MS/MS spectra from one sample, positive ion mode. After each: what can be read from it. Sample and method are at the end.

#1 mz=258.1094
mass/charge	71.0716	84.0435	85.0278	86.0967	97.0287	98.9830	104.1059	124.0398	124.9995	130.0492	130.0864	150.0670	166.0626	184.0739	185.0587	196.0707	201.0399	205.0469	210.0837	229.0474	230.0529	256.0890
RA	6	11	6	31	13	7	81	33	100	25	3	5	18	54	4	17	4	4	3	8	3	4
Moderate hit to Glycero-3-phosphocholine, C[N+](C)(C)CCOP(=O)([O-])OCC(O)CO; C8H20NO6P as [M+H]+. The formula is firmer than the structure. RT 0.3 min.
Assigned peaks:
184.0739 = C5H15NO4P+ (loss of C3H6O2)
166.0626 = C5H13NO3P+ (loss of C3H8O3)
124.9995 = C2H6O4P+
104.1059 = C5H14NO+
98.9830 = H4O4P+
86.0967 = C5H12N+

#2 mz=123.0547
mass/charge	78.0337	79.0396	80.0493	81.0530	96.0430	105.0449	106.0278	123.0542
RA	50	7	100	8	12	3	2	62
Composition C6H7N2O+; not identified further. (p = 1.00). RT 0.3 min.
Assigned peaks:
123.0542 = C6H7N2O+ (precursor)
96.0430 = C5H6NO+ (loss of HCN)
80.0493 = C5H6N+ (loss of HNCO)
78.0337 = C5H4N+ (loss of CH3NO)

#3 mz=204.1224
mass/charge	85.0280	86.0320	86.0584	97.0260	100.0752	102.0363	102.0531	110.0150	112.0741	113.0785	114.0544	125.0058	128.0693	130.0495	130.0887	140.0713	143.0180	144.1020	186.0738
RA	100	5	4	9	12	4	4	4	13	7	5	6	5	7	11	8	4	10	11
Composition C9H18NO4+; not identified further. (p = 1.00). RT 0.3 min.
Assigned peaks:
144.1020 = C7H14NO2+ (loss of C2H4O2)
130.0495 = C5H8NO3+ (loss of C4H10O)
128.0693 = C6H10NO2+ (loss of C3H8O2)
114.0544 = C5H8NO2+ (loss of C4H10O2)
112.0741 = C6H10NO+ (loss of C3H8O3)
100.0752 = C5H10NO+
85.0280 = C4H5O2+

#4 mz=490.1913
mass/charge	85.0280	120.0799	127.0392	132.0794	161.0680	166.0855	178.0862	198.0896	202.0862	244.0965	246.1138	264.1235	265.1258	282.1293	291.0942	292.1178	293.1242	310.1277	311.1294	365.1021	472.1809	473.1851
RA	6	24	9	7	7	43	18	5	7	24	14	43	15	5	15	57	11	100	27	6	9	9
Likely formula C21H31NO12 ([M+H]+, ion C21H32NO12+). Likely class: Carboxylic acids and derivatives. (p = 0.98). RT 0.5 min.
Structure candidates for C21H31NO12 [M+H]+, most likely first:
O=C(O)C(Cc1ccccc1)NCC1(O)OCC(O)C(OC2OC(CO)C(O)C(O)C2O)C1O, p=0.24
O=C(O)C(Cc1ccccc1)NCC1(O)OC(CO)C(OC2OC(CO)C(O)C(O)C2O)C1O (in silico), p=0.06
something else, p=0.70
Assigned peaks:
472.1809 = C21H30NO11+ (loss of H2O)
310.1277 = C15H20NO6+
293.1242 = C15H19NO5+•
292.1178 = C15H18NO5+
291.0942 = C11H17NO8+•
264.1235 = C14H18NO4+
244.0965 = C14H14NO3+
202.0862 = C12H12NO2+
198.0896 = C13H12NO+
178.0862 = C10H12NO2+
166.0855 = C9H12NO2+
132.0794 = C9H10N+
127.0392 = C6H7O3+
120.0799 = C8H10N+
85.0280 = C4H5O2+

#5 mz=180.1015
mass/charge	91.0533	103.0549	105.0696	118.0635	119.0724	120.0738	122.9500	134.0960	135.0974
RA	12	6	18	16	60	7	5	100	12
Likely formula C10H13NO2 ([M+H]+, ion C10H14NO2+). (p = 0.99). RT 0.5 min.
Structure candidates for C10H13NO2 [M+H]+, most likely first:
N-Methylphenylalanine, CNC(Cc1ccccc1)C(=O)O, p=0.47
something else, p=0.53
Assigned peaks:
134.0960 = C9H12N+ (loss of CH2O2)
119.0724 = C8H9N+•
118.0635 = C8H8N+ (loss of C2H6O2)
105.0696 = C8H9+ (loss of C2H5NO2)
103.0549 = C8H7+ (loss of C2H7NO2)
91.0533 = C7H7+ (loss of C3H7NO2)

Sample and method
Source given for the study: food metagenome
Mass spectrometer: maXis
Preparation in this study: Food powders extracted with ethanol or methanol (10x dilution); C18 reversed-phase UHPLC, Bruker maXis Impact QTOF, positive mode LC-MS/MS.
This injection: extract: methanol; method: C18 RP-UHPLC maXis positive; material: ready-to-use supplementary food
Project: Peanut powders and RUSF
